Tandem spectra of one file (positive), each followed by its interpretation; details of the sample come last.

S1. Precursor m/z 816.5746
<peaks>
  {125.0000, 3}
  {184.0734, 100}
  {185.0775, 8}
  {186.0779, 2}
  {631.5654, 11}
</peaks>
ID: [M+H]+ of PS 38:2, C44H82NO10P. Estimated probability 0.95. RT 31.9 min.
Assigned peaks: 631.5654 = C41H75O4+ | 184.0734 = C5H15NO4P+

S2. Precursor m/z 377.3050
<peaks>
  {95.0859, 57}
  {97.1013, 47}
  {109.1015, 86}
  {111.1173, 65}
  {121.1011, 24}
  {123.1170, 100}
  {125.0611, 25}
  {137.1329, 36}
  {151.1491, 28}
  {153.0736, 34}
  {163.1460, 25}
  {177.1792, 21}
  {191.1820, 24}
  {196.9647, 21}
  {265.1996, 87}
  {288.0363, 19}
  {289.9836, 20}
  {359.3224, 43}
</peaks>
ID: Ion formula C24H41O3+; adduct and structure open. Estimated probability 0.96. RT 36.9 min.
Assigned peaks: 151.1491 = C11H19+ | 137.1329 = C10H17+ | 123.1170 = C9H15+ | 121.1011 = C9H13+ | 111.1173 = C8H15+ | 109.1015 = C8H13+ | 97.1013 = C7H13+ | 95.0859 = C7H11+

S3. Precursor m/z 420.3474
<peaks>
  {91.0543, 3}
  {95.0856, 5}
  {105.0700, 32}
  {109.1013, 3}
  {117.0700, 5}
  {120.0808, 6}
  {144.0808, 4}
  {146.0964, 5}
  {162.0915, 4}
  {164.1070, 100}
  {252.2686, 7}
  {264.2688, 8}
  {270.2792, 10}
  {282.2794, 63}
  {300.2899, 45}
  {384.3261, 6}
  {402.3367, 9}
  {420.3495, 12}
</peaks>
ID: Likely formula C26H45NO3 ([M+H]+, ion C26H46NO3+). Estimated probability 0.76. RT 34.1 min.
Assigned peaks: 420.3495 = C26H46NO3+ (precursor) | 402.3367 = C26H44NO2+ (H2O lost) | 384.3261 = C26H42NO+ (2 H2O lost) | 300.2899 = C18H38NO2+ | 282.2794 = C18H36NO+ | 270.2792 = C17H36NO+ | 264.2688 = C18H34N+ | 252.2686 = C17H34N+ | 164.1070 = C10H14NO+ | 146.0964 = C10H12N+ | 144.0808 = C10H10N+ | 120.0808 = C8H10N+ | 117.0700 = C9H9+ | 105.0700 = C8H9+ | 95.0856 = C7H11+

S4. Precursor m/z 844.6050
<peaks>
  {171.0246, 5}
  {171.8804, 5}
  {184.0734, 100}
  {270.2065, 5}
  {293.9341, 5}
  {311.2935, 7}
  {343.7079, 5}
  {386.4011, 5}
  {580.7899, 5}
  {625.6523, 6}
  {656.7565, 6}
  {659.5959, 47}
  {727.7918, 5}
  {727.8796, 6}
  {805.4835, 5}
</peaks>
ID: Lipid: PS 40:2 (C46H86NO10P, [M+H]+). Sum composition; the individual chains are not resolved. RT 33.1 min.
Assigned peaks: 659.5959 = C43H79O4+ | 386.4011 = C24H52NO2+ | 311.2935 = C20H39O2+ | 270.2065 = C15H28NO3+

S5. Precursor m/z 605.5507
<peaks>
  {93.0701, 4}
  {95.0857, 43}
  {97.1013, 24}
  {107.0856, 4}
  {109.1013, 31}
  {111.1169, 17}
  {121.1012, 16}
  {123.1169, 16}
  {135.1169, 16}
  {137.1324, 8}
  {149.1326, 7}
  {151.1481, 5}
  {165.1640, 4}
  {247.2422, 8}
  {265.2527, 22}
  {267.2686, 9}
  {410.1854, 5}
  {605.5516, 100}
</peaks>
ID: Likely formula C39H74O5 ([M+H-H2O]+, ion C39H73O4+). Likely class: Glycerolipids. Estimated probability 0.94. RT 32.1 min.
Assigned peaks: 605.5516 = C39H73O4+ (precursor) | 267.2686 = C18H35O+ | 265.2527 = C18H33O+ | 247.2422 = C18H31+ | 165.1640 = C12H21+ | 151.1481 = C11H19+ | 149.1326 = C11H17+ | 137.1324 = C10H17+ | 135.1169 = C10H15+ | 123.1169 = C9H15+ | 121.1012 = C9H13+ | 111.1169 = C8H15+ | 109.1013 = C8H13+ | 107.0856 = C8H11+ | 97.1013 = C7H13+ | 95.0857 = C7H11+ | 93.0701 = C7H9+

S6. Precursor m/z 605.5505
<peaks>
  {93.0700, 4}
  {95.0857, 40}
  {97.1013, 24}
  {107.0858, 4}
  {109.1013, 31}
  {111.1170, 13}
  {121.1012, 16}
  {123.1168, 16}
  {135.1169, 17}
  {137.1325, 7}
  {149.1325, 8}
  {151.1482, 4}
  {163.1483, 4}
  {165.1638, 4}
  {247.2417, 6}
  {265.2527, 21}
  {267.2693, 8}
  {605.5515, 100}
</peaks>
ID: Likely formula C39H74O5 ([M+H-H2O]+, ion C39H73O4+). Estimated probability 0.95. RT 37.6 min.
Assigned peaks: 605.5515 = C39H73O4+ (precursor) | 267.2693 = C18H35O+ | 265.2527 = C18H33O+ | 247.2417 = C18H31+ | 165.1638 = C12H21+ | 163.1483 = C12H19+ | 151.1482 = C11H19+ | 149.1325 = C11H17+ | 137.1325 = C10H17+ | 135.1169 = C10H15+ | 123.1168 = C9H15+ | 121.1012 = C9H13+ | 111.1170 = C8H15+ | 109.1013 = C8H13+ | 107.0858 = C8H11+ | 97.1013 = C7H13+ | 95.0857 = C7H11+ | 93.0700 = C7H9+

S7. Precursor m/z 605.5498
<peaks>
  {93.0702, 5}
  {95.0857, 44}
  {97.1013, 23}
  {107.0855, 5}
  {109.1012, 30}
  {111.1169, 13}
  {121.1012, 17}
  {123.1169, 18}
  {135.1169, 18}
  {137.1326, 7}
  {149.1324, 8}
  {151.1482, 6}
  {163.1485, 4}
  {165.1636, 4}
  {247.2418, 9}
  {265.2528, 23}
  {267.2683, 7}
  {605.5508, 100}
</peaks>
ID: Likely formula C39H74O5 ([M+H-H2O]+, ion C39H73O4+). Likely class: Glycerolipids. Estimated probability 0.95. RT 35.5 min.
Assigned peaks: 605.5508 = C39H73O4+ (precursor) | 267.2683 = C18H35O+ | 265.2528 = C18H33O+ | 247.2418 = C18H31+ | 165.1636 = C12H21+ | 163.1485 = C12H19+ | 151.1482 = C11H19+ | 149.1324 = C11H17+ | 137.1326 = C10H17+ | 135.1169 = C10H15+ | 123.1169 = C9H15+ | 121.1012 = C9H13+ | 111.1169 = C8H15+ | 109.1012 = C8H13+ | 107.0855 = C8H11+ | 97.1013 = C7H13+ | 95.0857 = C7H11+ | 93.0702 = C7H9+

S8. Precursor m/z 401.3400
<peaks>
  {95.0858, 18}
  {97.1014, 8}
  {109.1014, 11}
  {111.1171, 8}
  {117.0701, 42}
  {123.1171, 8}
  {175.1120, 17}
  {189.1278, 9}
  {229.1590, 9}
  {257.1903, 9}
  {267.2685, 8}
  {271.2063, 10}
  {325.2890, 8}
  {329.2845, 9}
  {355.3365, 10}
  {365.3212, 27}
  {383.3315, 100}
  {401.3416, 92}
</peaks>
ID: Best ion formula, uncertain: C27H45O2+. Likely class: Steroids and steroid derivatives. Estimated probability 0.88. RT 37.5 min.
Assigned peaks: 401.3416 = C27H45O2+ (precursor) | 383.3315 = C27H43O+ (H2O lost) | 365.3212 = C27H41+ (2 H2O lost) | 355.3365 = C26H43+ (CH2O2 lost) | 329.2845 = C23H37O+ (C4H8O lost) | 325.2890 = C24H37+ (C3H8O2 lost) | 271.2063 = C19H27O+ | 267.2685 = C18H35O+ | 257.1903 = C18H25O+ | 229.1590 = C16H21O+ | 189.1278 = C13H17O+ | 175.1120 = C12H15O+ | 123.1171 = C9H15+ | 117.0701 = C9H9+ | 111.1171 = C8H15+ | 109.1014 = C8H13+ | 97.1014 = C7H13+ | 95.0858 = C7H11+

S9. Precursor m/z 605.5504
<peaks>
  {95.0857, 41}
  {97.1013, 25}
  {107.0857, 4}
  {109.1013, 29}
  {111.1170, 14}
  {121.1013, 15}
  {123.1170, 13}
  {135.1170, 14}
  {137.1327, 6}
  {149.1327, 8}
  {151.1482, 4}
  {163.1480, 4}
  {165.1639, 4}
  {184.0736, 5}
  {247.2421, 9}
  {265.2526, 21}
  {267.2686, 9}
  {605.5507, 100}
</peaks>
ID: Ion formula C39H73O4+; adduct and structure open. Estimated probability 1.00. RT 34.2 min.
Assigned peaks: 605.5507 = C39H73O4+ (precursor) | 267.2686 = C18H35O+ | 265.2526 = C18H33O+ | 247.2421 = C18H31+ | 184.0736 = C9H12O4+• | 165.1639 = C12H21+ | 163.1480 = C12H19+ | 151.1482 = C11H19+ | 149.1327 = C11H17+ | 137.1327 = C10H17+ | 135.1170 = C10H15+ | 123.1170 = C9H15+ | 121.1013 = C9H13+ | 111.1170 = C8H15+ | 109.1013 = C8H13+ | 107.0857 = C8H11+ | 97.1013 = C7H13+ | 95.0857 = C7H11+

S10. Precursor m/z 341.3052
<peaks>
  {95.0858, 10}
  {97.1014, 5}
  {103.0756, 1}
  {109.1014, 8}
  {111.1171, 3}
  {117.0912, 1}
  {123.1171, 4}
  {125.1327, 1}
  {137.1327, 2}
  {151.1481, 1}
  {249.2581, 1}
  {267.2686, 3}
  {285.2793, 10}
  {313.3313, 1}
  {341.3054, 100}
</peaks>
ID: Ion formula C21H41O3+; adduct and structure open. Likely class: Glycerolipids. Estimated probability 1.00. RT 33.3 min.
Assigned peaks: 341.3054 = C21H41O3+ (precursor) | 285.2793 = C18H37O2+ (C3H4O lost) | 267.2686 = C18H35O+ (C3H6O2 lost) | 249.2581 = C18H33+ (C3H8O3 lost) | 151.1481 = C11H19+ | 137.1327 = C10H17+ | 125.1327 = C9H17+ | 123.1171 = C9H15+ | 117.0912 = C6H13O2+ | 111.1171 = C8H15+ | 109.1014 = C8H13+ | 103.0756 = C5H11O2+ | 97.1014 = C7H13+ | 95.0858 = C7H11+

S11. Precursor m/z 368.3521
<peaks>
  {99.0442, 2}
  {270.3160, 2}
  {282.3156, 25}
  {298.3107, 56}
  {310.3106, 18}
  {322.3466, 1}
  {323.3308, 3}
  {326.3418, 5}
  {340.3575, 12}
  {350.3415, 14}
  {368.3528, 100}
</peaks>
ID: Ion formula C23H46NO2+; adduct and structure open. Estimated probability 0.99. RT 36.7 min.
Assigned peaks: 368.3528 = C23H46NO2+ (precursor) | 350.3415 = C23H44NO+ (H2O lost) | 340.3575 = C22H46NO+ (CO lost) | 326.3418 = C21H44NO+ (C2H2O lost) | 323.3308 = C22H43O+ (CH3NO lost) | 310.3106 = C20H40NO+ (C3H6O lost) | 298.3107 = C19H40NO+ (C4H6O lost) | 282.3156 = C19H40N+ (C4H6O2 lost)

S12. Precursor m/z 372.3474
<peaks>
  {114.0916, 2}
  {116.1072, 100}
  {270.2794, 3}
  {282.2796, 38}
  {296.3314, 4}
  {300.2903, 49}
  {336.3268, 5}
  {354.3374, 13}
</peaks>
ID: Likely formula C22H45NO3 ([M+H]+, ion C22H46NO3+). Estimated probability 0.94. RT 31.9 min.
Assigned peaks: 354.3374 = C22H44NO2+ (H2O lost) | 336.3268 = C22H42NO+ (2 H2O lost) | 300.2903 = C18H38NO2+ (C4H8O lost) | 296.3314 = C20H42N+ (C2H4O3 lost) | 282.2796 = C18H36NO+ (C4H10O2 lost) | 116.1072 = C6H14NO+

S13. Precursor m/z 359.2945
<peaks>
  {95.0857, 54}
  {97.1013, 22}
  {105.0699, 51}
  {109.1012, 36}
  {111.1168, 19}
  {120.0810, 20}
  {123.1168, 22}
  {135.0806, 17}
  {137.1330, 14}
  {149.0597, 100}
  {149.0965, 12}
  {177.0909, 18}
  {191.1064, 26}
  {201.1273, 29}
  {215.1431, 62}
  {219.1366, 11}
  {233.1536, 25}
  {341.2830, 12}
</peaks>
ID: Formula only (level 4): ion C24H39O2+; adduct uncertain. RT 36.8 min.
Assigned peaks: 341.2830 = C24H37O+ (H2O lost) | 233.1536 = C15H21O2+ | 215.1431 = C15H19O+ | 201.1273 = C14H17O+ | 191.1064 = C12H15O2+ | 177.0909 = C11H13O2+ | 149.0965 = C10H13O+ | 149.0597 = C9H9O2+ | 137.1330 = C10H17+ | 135.0806 = C9H11O+ | 123.1168 = C9H15+ | 111.1168 = C8H15+ | 109.1012 = C8H13+ | 105.0699 = C8H9+ | 97.1013 = C7H13+ | 95.0857 = C7H11+

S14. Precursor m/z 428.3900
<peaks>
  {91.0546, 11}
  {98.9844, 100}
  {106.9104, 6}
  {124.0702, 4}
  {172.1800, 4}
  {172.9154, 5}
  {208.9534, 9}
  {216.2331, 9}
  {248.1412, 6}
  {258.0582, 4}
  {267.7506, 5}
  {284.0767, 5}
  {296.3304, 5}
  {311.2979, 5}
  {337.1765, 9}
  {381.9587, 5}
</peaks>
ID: Not annotated. RT 37.3 min.

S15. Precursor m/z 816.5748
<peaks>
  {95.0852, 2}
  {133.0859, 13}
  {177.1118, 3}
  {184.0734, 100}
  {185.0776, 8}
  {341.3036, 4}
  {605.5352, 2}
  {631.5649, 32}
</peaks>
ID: PS 38:2, C44H82NO10P, [M+H]+; phosphatidylserine by its class-specific fragments. Sum composition; the individual chains are not resolved. RT 34.0 min.
Assigned peaks: 631.5649 = C41H75O4+

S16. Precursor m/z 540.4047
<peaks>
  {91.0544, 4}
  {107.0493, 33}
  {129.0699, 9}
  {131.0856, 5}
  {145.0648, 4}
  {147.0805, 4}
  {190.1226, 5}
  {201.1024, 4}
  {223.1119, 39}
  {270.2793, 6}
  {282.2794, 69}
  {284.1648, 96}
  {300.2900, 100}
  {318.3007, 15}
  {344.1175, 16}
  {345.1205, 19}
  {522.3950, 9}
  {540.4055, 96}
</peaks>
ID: Best ion formula, uncertain: C34H54NO4+. Estimated probability 0.76. RT 32.0 min.
Assigned peaks: 540.4055 = C34H54NO4+ (precursor) | 522.3950 = C34H52NO3+ (H2O lost) | 318.3007 = C18H40NO3+ | 300.2900 = C18H38NO2+ | 284.1648 = C18H22NO2+ | 282.2794 = C18H36NO+ | 270.2793 = C17H36NO+ | 223.1119 = C16H15O+ | 190.1226 = C12H16NO+ | 147.0805 = C10H11O+ | 131.0856 = C10H11+ | 129.0699 = C10H9+ | 107.0493 = C7H7O+

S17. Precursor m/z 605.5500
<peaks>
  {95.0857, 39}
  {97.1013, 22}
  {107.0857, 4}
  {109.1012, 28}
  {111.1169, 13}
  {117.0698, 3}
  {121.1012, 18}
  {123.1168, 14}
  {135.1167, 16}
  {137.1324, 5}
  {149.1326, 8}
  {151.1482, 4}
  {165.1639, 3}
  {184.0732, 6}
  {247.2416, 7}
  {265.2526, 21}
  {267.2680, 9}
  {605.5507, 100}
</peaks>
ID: Likely formula C39H74O5 ([M+H-H2O]+, ion C39H73O4+). Likely class: Glycerolipids. Estimated probability 0.94. RT 36.5 min.
Assigned peaks: 605.5507 = C39H73O4+ (precursor) | 267.2680 = C18H35O+ | 265.2526 = C18H33O+ | 247.2416 = C18H31+ | 184.0732 = C9H12O4+• | 165.1639 = C12H21+ | 151.1482 = C11H19+ | 149.1326 = C11H17+ | 137.1324 = C10H17+ | 135.1167 = C10H15+ | 123.1168 = C9H15+ | 121.1012 = C9H13+ | 117.0698 = C9H9+ | 111.1169 = C8H15+ | 109.1012 = C8H13+ | 107.0857 = C8H11+ | 97.1013 = C7H13+ | 95.0857 = C7H11+

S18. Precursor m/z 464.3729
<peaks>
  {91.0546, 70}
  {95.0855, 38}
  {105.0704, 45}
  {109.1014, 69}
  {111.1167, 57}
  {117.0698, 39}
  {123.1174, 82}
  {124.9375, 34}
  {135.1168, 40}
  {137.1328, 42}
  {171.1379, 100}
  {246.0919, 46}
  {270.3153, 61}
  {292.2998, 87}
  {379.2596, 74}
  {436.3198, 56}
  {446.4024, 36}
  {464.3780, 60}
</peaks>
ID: Ion formula C28H50NO4+; adduct and structure open. Estimated probability 0.91. RT 35.5 min.
Assigned peaks: 464.3780 = C28H50NO4+ (precursor) | 292.2998 = C20H38N+ | 270.3153 = C18H40N+ | 171.1379 = C10H19O2+ | 137.1328 = C10H17+ | 135.1168 = C10H15+ | 123.1174 = C9H15+ | 117.0698 = C9H9+ | 111.1167 = C8H15+ | 109.1014 = C8H13+ | 105.0704 = C8H9+ | 95.0855 = C7H11+ | 91.0546 = C7H7+

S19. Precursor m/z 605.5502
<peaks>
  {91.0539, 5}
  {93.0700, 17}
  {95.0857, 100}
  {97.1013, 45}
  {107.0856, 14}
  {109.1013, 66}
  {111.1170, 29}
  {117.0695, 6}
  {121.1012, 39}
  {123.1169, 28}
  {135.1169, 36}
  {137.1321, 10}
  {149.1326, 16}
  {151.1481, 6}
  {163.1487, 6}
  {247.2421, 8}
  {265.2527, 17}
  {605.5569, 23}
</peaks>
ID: Likely formula C39H74O5 ([M+H-H2O]+, ion C39H73O4+). Likely class: Glycerolipids. Estimated probability 0.93. RT 33.2 min.
Assigned peaks: 605.5569 = C39H73O4+ (precursor) | 265.2527 = C18H33O+ | 247.2421 = C18H31+ | 163.1487 = C12H19+ | 151.1481 = C11H19+ | 149.1326 = C11H17+ | 137.1321 = C10H17+ | 135.1169 = C10H15+ | 123.1169 = C9H15+ | 121.1012 = C9H13+ | 117.0695 = C9H9+ | 111.1170 = C8H15+ | 109.1013 = C8H13+ | 107.0856 = C8H11+ | 97.1013 = C7H13+ | 95.0857 = C7H11+ | 93.0700 = C7H9+ | 91.0539 = C7H7+

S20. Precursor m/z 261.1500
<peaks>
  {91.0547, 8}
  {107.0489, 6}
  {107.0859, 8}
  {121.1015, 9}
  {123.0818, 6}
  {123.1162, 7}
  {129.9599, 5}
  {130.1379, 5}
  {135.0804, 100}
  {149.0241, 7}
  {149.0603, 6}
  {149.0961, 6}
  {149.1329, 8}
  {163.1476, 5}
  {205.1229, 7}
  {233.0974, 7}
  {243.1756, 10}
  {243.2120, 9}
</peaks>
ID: Ion formula C16H21O3+; adduct and structure open. Estimated probability 0.99. RT 35.3 min.
Assigned peaks: 205.1229 = C13H17O2+ (C3H4O lost) | 163.1476 = C12H19+ (C4H2O3 lost) | 149.1329 = C11H17+ | 149.0961 = C10H13O+ | 149.0603 = C9H9O2+ | 149.0241 = C8H5O3+ | 135.0804 = C9H11O+ | 123.1162 = C9H15+ | 121.1015 = C9H13+ | 107.0859 = C8H11+ | 107.0489 = C7H7O+ | 91.0547 = C7H7+

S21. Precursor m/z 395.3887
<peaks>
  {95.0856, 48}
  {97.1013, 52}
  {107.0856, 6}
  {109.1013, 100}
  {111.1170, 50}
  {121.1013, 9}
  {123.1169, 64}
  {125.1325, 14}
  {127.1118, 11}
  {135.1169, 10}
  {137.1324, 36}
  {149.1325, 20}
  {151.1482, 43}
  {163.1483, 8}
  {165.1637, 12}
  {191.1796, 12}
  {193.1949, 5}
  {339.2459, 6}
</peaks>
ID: Likely formula C26H50O2 ([M+H]+, ion C26H51O2+). Estimated probability 0.76. RT 32.8 min.
Assigned peaks: 193.1949 = C14H25+ | 191.1796 = C14H23+ | 165.1637 = C12H21+ | 163.1483 = C12H19+ | 151.1482 = C11H19+ | 149.1325 = C11H17+ | 137.1324 = C10H17+ | 135.1169 = C10H15+ | 127.1118 = C8H15O+ | 125.1325 = C9H17+ | 123.1169 = C9H15+ | 121.1013 = C9H13+ | 111.1170 = C8H15+ | 109.1013 = C8H13+ | 107.0856 = C8H11+ | 97.1013 = C7H13+ | 95.0856 = C7H11+

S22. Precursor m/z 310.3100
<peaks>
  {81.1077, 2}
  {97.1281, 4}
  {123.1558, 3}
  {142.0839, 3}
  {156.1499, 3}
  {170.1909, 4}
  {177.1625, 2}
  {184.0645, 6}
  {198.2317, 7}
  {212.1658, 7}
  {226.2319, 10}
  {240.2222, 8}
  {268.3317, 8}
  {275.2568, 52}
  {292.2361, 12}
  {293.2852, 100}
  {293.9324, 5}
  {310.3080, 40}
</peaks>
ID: Ion formula C20H40NO+; adduct and structure open. Estimated probability 0.93. RT 32.7 min.
Assigned peaks: 310.3080 = C20H40NO+ (precursor) | 293.2852 = C20H37O+ (NH3 lost)

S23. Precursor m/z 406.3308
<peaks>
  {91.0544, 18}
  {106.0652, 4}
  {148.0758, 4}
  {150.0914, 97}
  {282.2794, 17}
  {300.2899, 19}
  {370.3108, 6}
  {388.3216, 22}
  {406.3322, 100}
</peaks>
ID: Likely formula C25H43NO3 ([M+H]+, ion C25H44NO3+). Estimated probability 0.94. RT 32.5 min.
Ranked candidates for C25H43NO3 [M+H]+: 2-(benzylideneamino)octadecane-1,3,4-triol, CCCCCCCCCCCCCCC(O)C(O)C(CO)N=Cc1ccccc1 (0.21) | N-[(1S,2S)-1,3-dihydroxy-1-phenylpropan-2-yl]hexadecanamide, CCCCCCCCCCCCCCCC(=O)NC(CO)C(O)c1ccccc1 (0.05) | 4-(hydroxymethyl)-2-phenyl-6-tetradecyl-1,3-oxazinan-5-ol, CCCCCCCCCCCCCCC1OC(c2ccccc2)NC(CO)C1O (0.04) | something else (0.70)
Assigned peaks: 406.3322 = C25H44NO3+ (precursor) | 388.3216 = C25H42NO2+ (H2O lost) | 370.3108 = C25H40NO+ (2 H2O lost) | 300.2899 = C18H38NO2+ | 282.2794 = C18H36NO+ | 150.0914 = C9H12NO+ | 106.0652 = C7H8N+ | 91.0544 = C7H7+

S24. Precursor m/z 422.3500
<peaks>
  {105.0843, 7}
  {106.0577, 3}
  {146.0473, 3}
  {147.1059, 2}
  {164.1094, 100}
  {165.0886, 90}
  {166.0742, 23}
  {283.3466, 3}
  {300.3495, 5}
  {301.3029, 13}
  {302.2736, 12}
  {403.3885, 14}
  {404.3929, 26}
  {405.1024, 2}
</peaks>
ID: No confident match or formula. RT 32.2 min.

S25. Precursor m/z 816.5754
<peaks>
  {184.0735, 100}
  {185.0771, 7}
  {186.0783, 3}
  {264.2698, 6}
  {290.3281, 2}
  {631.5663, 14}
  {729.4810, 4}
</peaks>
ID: [M+H]+ of PS 38:2, C44H82NO10P. Estimated probability 0.93. RT 36.2 min.
Assigned peaks: 631.5663 = C41H75O4+ | 264.2698 = C18H34N+ | 184.0735 = C5H15NO4P+

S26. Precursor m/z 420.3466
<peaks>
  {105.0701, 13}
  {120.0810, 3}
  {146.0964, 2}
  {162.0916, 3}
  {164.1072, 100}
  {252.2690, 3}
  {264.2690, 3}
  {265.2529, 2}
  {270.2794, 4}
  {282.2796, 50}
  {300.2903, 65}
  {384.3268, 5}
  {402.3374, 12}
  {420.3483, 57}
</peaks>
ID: Likely formula C26H45NO3 ([M+H]+, ion C26H46NO3+). Estimated probability 0.76. RT 31.8 min.
Assigned peaks: 420.3483 = C26H46NO3+ (precursor) | 402.3374 = C26H44NO2+ (H2O lost) | 384.3268 = C26H42NO+ (2 H2O lost) | 300.2903 = C18H38NO2+ | 282.2796 = C18H36NO+ | 164.1072 = C10H14NO+ | 105.0701 = C8H9+

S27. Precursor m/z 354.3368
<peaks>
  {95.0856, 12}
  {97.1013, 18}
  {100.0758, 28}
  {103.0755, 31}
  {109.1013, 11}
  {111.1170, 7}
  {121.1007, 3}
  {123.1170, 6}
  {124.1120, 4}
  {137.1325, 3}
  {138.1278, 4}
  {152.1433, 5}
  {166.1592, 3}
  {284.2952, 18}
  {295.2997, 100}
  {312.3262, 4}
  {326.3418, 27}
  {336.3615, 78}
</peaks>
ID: Ion formula C22H44NO2+; adduct and structure open. Estimated probability 0.99. RT 32.2 min.
Assigned peaks: 326.3418 = C21H44NO+ (CO lost) | 312.3262 = C20H42NO+ (C2H2O lost) | 295.2997 = C20H39O+ (C2H5NO lost) | 284.2952 = C18H38NO+ (C4H6O lost) | 152.1433 = C10H18N+ | 138.1278 = C9H16N+ | 124.1120 = C8H14N+ | 123.1170 = C9H15+ | 111.1170 = C8H15+ | 109.1013 = C8H13+ | 103.0755 = C5H11O2+ | 100.0758 = C5H10NO+ | 97.1013 = C7H13+ | 95.0856 = C7H11+

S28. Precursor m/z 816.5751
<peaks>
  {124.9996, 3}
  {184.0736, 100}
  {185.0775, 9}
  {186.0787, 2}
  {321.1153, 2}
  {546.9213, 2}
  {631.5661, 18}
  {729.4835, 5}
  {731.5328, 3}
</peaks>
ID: [M+H]+ of PS 38:2, C44H82NO10P. Estimated probability 0.93. RT 33.0 min.
Assigned peaks: 631.5661 = C41H75O4+ | 184.0736 = C5H15NO4P+

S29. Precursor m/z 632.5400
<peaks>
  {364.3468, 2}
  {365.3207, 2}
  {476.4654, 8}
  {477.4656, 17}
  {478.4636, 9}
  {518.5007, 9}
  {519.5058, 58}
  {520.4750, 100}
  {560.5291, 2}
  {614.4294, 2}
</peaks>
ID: No annotation. RT 36.3 min.

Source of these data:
Species: Homo sapiens
Mass spectrometer: LTQ Orbitrap Velos
Preparation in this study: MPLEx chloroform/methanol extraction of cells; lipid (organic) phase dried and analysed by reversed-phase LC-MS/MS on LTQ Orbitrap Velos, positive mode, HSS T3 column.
Run details: treatment: mock infection; material: primary human airway epithelial cells; time: 36 h; extract: MPLEx chloroform/methanol, lipid phase; method: lipidomics, positive mode, LC-MS/MS, LTQ Orbitrap Velos
Data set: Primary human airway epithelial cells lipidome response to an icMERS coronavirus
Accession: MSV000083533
